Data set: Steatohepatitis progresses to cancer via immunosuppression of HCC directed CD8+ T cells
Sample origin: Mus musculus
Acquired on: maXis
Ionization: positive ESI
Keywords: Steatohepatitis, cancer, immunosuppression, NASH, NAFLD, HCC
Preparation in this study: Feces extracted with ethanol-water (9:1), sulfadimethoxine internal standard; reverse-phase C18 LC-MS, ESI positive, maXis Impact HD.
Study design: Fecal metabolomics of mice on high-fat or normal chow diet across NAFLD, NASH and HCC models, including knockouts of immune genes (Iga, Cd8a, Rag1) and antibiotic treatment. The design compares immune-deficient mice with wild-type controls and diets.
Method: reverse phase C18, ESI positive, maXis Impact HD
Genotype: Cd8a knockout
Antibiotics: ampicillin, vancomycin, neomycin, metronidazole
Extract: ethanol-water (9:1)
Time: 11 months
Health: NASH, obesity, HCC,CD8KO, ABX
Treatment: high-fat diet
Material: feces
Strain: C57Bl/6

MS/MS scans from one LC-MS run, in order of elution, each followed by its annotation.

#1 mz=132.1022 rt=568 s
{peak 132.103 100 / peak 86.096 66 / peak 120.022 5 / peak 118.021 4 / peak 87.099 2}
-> C6H14NO2+; most likely C6H13NO2 as [M+H]+. No structure assigned. Likely class: Carboxylic acids and derivatives. Confidence 0.93.
Structure candidates for C6H13NO2 [M+H]+, most likely first: 0.34 Leucine, CC(C)CC(N)C(=O)O; 0.66 something else
Annotated peaks: 86.096: C5H12N+ (loss of CH2O2); 132.103: precursor

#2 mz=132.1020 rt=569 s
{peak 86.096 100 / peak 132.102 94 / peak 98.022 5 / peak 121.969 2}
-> C6H14NO2+; most likely C6H13NO2 as [M+H]+. No structure assigned. Confidence 0.97.
Structure candidates for C6H13NO2 [M+H]+, most likely first: 0.28 Leucine, CC(C)CC(N)C(=O)O; 0.07 Isoleucine, CCC(C)C(N)C(=O)O; 0.65 something else
Annotated peaks: 86.096: C5H12N+ (loss of CH2O2); 132.102: precursor

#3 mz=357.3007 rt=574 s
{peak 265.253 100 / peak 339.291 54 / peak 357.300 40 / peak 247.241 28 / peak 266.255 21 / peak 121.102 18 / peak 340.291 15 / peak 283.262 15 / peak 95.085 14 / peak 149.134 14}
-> Tentative: MG 18:1 (C21H40O4, [M+H]+). The chain is known only by its carbons and double bonds. Belongs to monoacylglycerol.
Annotated peaks: 95.085: C7H11+; 121.102: C9H13+; 149.134: C11H17+; 247.241: C18H31+; 265.253: C18H33O+ (loss of C3H8O3); 283.262: C18H35O2+ (loss of C3H6O2); 339.291: C21H39O3+ (loss of H2O); 357.300: precursor

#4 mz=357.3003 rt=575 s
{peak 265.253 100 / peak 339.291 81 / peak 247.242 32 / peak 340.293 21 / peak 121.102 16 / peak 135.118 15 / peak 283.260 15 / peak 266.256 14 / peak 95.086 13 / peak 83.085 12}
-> C21H40O4, [M+H]+: MG 18:1 or an isomer (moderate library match). The chain is known only by its carbons and double bonds. Class: monoacylglycerol.
Annotated peaks: 83.085: C6H11+; 95.086: C7H11+; 121.102: C9H13+; 135.118: C10H15+; 247.242: C18H31+; 265.253: C18H33O+ (loss of C3H8O3); 283.260: C18H35O2+ (loss of C3H6O2); 339.291: C21H39O3+ (loss of H2O)

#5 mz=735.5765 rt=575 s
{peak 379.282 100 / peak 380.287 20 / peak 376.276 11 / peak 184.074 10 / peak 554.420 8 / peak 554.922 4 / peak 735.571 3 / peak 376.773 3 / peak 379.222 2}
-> Composition C42H80NaO8+; not identified further. Likely class: Glycerolipids. Confidence 0.95.

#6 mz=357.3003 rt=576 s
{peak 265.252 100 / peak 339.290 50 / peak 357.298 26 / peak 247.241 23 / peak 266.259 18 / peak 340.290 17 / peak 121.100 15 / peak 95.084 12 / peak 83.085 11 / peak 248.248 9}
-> C21H40O4, [M+H]+: MG 18:1 or an isomer (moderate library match).
Annotated peaks: 83.085: C6H11+; 95.084: C7H11+; 121.100: C9H13+; 247.241: C18H31+; 265.252: C18H33O+ (loss of C3H8O3); 339.290: C21H39O3+ (loss of H2O); 357.298: precursor

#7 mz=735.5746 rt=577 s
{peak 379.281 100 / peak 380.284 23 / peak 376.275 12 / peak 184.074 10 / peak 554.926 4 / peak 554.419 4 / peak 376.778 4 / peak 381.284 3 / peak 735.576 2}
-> Composition C42H80NaO8+; not identified further. Likely class: Glycerolipids. Confidence 0.95.

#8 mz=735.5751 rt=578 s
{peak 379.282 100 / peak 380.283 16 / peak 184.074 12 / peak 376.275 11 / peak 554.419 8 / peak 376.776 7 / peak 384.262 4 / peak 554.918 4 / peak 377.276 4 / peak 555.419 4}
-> Composition C42H80NaO8+; not identified further. Confidence 0.95.

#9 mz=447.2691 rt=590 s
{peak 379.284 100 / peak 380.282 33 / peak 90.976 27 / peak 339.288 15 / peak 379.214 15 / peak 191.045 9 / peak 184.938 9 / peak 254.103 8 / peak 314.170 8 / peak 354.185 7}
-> Unassigned.

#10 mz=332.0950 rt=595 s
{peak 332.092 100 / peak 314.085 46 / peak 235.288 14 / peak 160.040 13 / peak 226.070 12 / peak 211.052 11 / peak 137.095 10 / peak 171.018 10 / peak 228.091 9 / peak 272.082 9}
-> Composition C11H19NNaO9+; not identified further. Confidence 0.95.
Structure candidates for C11H19NO9 [M+Na]+, most likely first: 0.34 N-acetylneuraminate, CC(=O)NC1C(O)CC(O)(C(=O)O)OC1C(O)C(O)CO; 0.05 CC(=O)C1C(O)C(N)C(C(O)C(O)CO)OC1(O)C(=O)O; 0.04 O=C(O)CCC(NCC(=O)C(O)C(O)C(O)CO)C(=O)O; 0.57 something else
Annotated peaks: 160.040: C9H6NO2+; 314.085: C11H17NNaO8+ (loss of H2O); 332.092: precursor

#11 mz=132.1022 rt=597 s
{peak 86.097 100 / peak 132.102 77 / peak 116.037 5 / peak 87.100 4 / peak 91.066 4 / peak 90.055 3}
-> C6H14NO2+; most likely C6H13NO2 as [M+H]+. No structure assigned. Likely class: Carboxylic acids and derivatives. Confidence 0.99.
Structure candidates for C6H13NO2 [M+H]+, most likely first: 0.07 2-(propylamino)propanoic acid, CCCNC(C)C(=O)O; 0.07 Leucine, CC(C)CC(N)C(=O)O; 0.86 something else
Annotated peaks: 86.097: C5H12N+ (loss of CH2O2); 132.102: precursor

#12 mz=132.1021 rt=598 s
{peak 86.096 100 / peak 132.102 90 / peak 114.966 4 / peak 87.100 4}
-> C6H14NO2+; most likely C6H13NO2 as [M+H]+. No structure assigned. Likely class: Carboxylic acids and derivatives. Confidence 0.91.
Structure candidates for C6H13NO2 [M+H]+, most likely first: 0.34 Isoleucine, CCC(C)C(N)C(=O)O; 0.05 Leucine, CC(C)CC(N)C(=O)O; 0.61 something else
Annotated peaks: 86.096: C5H12N+ (loss of CH2O2); 132.102: precursor
